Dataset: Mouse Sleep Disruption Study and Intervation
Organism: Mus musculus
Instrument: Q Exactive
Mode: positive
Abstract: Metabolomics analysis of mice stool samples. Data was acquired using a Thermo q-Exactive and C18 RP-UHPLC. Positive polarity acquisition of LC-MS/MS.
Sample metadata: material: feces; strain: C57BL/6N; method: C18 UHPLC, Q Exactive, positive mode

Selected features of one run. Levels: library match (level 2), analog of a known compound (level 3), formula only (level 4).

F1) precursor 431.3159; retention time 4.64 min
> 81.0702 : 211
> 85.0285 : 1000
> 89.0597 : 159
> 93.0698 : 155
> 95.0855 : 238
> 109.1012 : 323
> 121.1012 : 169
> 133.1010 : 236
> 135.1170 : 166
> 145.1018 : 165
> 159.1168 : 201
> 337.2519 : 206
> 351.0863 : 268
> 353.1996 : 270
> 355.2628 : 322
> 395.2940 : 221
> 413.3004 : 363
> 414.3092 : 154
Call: Fragments: 109.1012 C8H13+, 85.0285 C4H5O2+. The ion is C27H43O4+.

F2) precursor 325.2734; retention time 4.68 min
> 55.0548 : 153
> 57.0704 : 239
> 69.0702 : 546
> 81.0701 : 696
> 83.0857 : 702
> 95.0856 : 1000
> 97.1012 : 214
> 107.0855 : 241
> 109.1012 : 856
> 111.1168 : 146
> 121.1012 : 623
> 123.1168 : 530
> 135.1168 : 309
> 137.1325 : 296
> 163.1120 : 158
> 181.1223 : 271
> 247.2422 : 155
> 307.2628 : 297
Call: Peaks explained: 109.1012 C8H13+, 95.0856 C7H11+, 83.0857 C6H11+, 81.0701 C6H9+. The ion is C20H37O3+.

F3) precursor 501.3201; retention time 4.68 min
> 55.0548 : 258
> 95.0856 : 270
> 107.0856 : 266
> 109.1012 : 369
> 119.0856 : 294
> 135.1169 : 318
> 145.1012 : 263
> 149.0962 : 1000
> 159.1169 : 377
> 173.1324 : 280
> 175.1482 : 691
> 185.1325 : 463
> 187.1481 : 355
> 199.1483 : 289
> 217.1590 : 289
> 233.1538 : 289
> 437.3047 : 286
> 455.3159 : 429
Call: Fragment formulas: 455.3159 C29H43O4+, 185.1325 C14H17+, 175.1482 C13H19+, 159.1169 C12H15+, 149.0962 C10H13O+, 109.1012 C8H13+. Likely formula C30H44O6 ([M+H]+, ion C30H45O6+). Class: Prenol lipids.
Structure candidates for C30H44O6 [M+H]+, most likely first: Diospyric acid a, C=C1CCC2(C(=O)O)CCC3(C)C(=CCC4C5(C)CCC(O)C(C)(C(=O)O)C5CCC43C)C2C1(C)O, p=0.08 | CC1=C(C)C2C3=CCC4C5(C)CC(O)C(O)C(C)(C(=O)O)C5CCC4(C)C3(C)CCC2C(C(=O)O)C1, p=0.04 | CC1CC(=O)C2(C)CCC3(C)C(=C(O)C(=O)C4C5(C)CCC(O)C(C)(C(=O)O)C5CCC43C)C2C1C, p=0.04 | CC1(C)C=C2C3=CCC4C5(C)CC(O)C(O)C(C)(C(=O)O)C5CCC4(C)C3(C)CCC2(C(=O)O)CC1, p=0.03 | other, p=0.81

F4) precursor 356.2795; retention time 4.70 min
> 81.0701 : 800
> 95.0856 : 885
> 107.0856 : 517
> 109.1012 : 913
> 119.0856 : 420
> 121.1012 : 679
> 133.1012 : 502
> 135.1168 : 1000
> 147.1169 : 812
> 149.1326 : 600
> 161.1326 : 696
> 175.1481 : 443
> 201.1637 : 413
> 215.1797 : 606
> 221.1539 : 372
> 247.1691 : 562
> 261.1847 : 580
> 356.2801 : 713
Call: Fragments: 147.1169 C11H15+, 135.1168 C10H15+, 109.1012 C8H13+, 95.0856 C7H11+. Ion formula probably C20H38NO4+.

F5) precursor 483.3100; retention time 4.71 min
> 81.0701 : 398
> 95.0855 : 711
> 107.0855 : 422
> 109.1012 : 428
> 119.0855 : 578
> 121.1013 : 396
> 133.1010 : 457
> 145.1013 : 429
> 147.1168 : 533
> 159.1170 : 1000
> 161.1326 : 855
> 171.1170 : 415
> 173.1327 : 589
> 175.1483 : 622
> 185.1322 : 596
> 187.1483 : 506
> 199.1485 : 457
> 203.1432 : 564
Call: Peaks explained: 161.1326 C12H17+, 159.1170 C12H15+, 95.0855 C7H11+. The ion is C30H43O5+.

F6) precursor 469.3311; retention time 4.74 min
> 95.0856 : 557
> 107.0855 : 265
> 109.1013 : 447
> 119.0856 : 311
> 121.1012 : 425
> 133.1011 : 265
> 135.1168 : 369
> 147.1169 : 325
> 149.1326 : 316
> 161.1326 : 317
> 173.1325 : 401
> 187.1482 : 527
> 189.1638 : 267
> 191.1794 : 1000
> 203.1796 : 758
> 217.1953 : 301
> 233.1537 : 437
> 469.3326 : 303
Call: Fragment formulas: 203.1796 C15H23+, 191.1794 C14H23+. Level 3: related to the [M+H-H2O]+ ion of 3-O-acetyl-11-hydroxy-beta-boswellic acid, CC(=O)OC1CCC2(C)C(CCC3(C)C2C(O)C=C2C4C(C)C(C)CCC4(C)CCC23C)C1(C)C(=O)O, with -C2H4 (-28.0313 Da). That gives C30H45O4+. The formula is firmer than the structure.

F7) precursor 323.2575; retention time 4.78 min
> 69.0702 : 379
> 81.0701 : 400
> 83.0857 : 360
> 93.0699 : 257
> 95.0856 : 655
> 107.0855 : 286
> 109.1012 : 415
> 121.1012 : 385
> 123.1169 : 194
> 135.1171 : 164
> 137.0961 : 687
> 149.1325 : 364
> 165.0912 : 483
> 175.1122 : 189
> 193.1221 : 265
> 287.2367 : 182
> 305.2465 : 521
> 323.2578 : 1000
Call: Fragments: 305.2465 C20H33O2+, 165.0912 C10H13O2+, 137.0961 C9H13O+, 109.1012 C8H13+, 95.0856 C7H11+, 81.0701 C6H9+. The ion is C20H35O3+.

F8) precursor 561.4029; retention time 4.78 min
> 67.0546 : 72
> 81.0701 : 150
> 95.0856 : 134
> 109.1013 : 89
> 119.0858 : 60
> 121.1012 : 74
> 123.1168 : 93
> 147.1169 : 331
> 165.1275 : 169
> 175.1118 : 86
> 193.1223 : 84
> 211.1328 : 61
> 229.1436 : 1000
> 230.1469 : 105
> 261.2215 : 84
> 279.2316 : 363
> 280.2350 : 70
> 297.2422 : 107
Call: Likely formula C30H56O9 ([M+H]+, ion C30H57O9+).

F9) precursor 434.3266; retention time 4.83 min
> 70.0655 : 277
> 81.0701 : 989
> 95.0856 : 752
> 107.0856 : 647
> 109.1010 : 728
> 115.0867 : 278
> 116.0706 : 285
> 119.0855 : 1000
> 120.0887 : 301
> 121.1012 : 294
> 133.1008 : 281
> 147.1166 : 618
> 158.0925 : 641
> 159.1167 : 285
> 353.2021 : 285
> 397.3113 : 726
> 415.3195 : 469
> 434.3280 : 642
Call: Assigned ions: 119.0855 C9H11+, 95.0856 C7H11+, 81.0701 C6H9+. The ion is C26H44NO4+.

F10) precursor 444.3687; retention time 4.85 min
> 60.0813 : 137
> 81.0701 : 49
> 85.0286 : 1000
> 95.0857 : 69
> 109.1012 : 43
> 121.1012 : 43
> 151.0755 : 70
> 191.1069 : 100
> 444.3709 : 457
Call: Peaks explained: 191.1069 C12H15O2+, 151.0755 C9H11O2+, 95.0857 C7H11+, 85.0286 C4H5O2+, 81.0701 C6H9+, 60.0813 C3H10N+. [M+H]+ of CAR 18:0;O, C25H49NO5 (rule-based lipid annotation).

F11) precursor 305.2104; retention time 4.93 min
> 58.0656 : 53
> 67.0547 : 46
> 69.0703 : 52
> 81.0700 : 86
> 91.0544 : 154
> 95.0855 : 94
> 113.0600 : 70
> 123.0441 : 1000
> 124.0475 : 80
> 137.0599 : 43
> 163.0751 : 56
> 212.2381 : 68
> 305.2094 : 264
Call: Main product ions: 123.0441 C7H7O2+, 95.0855 C7H11+, 91.0544 C7H7+, 81.0700 C6H9+. The ion is C19H29O3+. Class: Phenols.

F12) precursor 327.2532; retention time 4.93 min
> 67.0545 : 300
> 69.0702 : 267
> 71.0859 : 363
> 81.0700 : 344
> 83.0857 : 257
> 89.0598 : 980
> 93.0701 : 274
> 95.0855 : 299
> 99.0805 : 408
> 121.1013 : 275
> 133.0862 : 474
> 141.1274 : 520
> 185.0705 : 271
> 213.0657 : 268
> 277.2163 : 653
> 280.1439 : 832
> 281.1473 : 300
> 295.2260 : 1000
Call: Main product ions: 295.2260 C18H31O3+, 277.2163 C18H29O2+, 141.1274 C9H17O+, 99.0805 C6H11O+. Likely formula C19H34O4 ([M+H]+, ion C19H35O4+).

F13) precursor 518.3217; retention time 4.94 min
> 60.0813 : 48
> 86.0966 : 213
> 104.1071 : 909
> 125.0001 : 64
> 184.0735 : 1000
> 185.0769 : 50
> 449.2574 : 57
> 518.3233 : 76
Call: Main product ions: 184.0735 C5H15NO4P+, 104.1071 C5H14NO+, 86.0966 C5H12N+. lysophosphatidylcholine; LPC 18:3; C26H48NO7P; [M+H]+.

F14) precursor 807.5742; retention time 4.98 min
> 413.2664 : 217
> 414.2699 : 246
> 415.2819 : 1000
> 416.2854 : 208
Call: Peaks explained: 415.2819 C24H40NaO4+, 413.2664 C24H38NaO4+. The ion is C48H80NaO8+. Class: Steroids and steroid derivatives.

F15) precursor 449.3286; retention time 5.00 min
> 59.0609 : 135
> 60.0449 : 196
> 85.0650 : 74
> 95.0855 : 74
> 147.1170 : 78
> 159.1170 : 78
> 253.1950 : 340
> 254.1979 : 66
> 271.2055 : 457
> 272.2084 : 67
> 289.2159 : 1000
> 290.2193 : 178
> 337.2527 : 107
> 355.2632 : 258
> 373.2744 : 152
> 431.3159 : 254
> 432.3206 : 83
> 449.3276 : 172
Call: Likely formula C27H44O5 ([M+H]+, ion C27H45O5+).

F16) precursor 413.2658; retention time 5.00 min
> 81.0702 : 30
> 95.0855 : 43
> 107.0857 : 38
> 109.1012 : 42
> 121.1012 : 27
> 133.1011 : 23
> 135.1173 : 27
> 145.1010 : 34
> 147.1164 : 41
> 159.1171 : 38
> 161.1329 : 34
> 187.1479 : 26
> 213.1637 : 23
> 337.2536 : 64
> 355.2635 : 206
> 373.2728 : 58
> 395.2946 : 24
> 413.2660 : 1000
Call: Peaks explained: 355.2635 C24H35O2+, 337.2536 C24H33O+, 95.0855 C7H11+. The ion is C24H38NaO4+. Class: Steroids and steroid derivatives. Co-elutes with F14, which gives this ion as a fragment: possibly formed in the source.

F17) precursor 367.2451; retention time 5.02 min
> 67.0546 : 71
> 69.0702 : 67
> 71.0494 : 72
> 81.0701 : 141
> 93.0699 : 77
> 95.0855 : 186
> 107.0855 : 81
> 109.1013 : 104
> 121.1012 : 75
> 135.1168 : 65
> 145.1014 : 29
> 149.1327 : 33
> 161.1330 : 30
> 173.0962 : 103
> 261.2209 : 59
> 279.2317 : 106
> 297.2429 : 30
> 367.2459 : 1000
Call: Likely formula C19H36O5 ([M+Na]+, ion C19H36NaO5+). Another ion of the same compound would help confirm this.

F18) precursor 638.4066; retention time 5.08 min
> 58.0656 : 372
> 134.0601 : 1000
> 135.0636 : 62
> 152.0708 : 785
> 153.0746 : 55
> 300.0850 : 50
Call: Fragment formulas: 152.0708 C8H10NO2+, 134.0601 C8H8NO+, 58.0656 C3H8N+. The ion is C38H56NO7+. Class: Prenol lipids.

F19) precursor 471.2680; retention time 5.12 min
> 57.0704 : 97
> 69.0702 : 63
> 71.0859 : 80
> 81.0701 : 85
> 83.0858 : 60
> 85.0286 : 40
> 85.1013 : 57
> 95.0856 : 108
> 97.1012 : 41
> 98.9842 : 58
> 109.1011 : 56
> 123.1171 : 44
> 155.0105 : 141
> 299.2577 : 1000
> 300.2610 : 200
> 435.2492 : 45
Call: Assigned ions: 299.2577 C18H35O3+, 155.0105 C3H8O5P+, 95.0856 C7H11+, 81.0701 C6H9+, 71.0859 C5H11+, 57.0704 C4H9+. [M+H]+ of LPG 15:0, C21H43O9P.

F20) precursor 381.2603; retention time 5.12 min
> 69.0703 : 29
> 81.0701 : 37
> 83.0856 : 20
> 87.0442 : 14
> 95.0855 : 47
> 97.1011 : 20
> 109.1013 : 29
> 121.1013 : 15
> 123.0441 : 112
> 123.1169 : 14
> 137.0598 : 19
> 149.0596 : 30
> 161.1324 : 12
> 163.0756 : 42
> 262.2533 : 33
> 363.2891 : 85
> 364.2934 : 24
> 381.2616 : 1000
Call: The ion is C20H38NaO5+. Another ion of the same compound would help confirm this.

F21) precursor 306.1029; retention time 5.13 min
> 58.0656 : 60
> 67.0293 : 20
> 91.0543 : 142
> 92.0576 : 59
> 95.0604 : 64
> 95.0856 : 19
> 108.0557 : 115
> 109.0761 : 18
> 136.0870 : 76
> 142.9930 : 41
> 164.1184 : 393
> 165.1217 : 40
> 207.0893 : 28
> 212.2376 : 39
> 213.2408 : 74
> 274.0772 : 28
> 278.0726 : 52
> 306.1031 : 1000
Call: Main product ions: 164.1184 C9H14N3+, 108.0557 C5H6N3+. Level 3: C11H20N3O3PS | [M+H]+ | CCN(CC)c1nc(C)cc(OP(=S)(OC)OC)n1 or isomer. Class: Organic acids and derivatives / Organic thiophosphoric acids and derivatives.
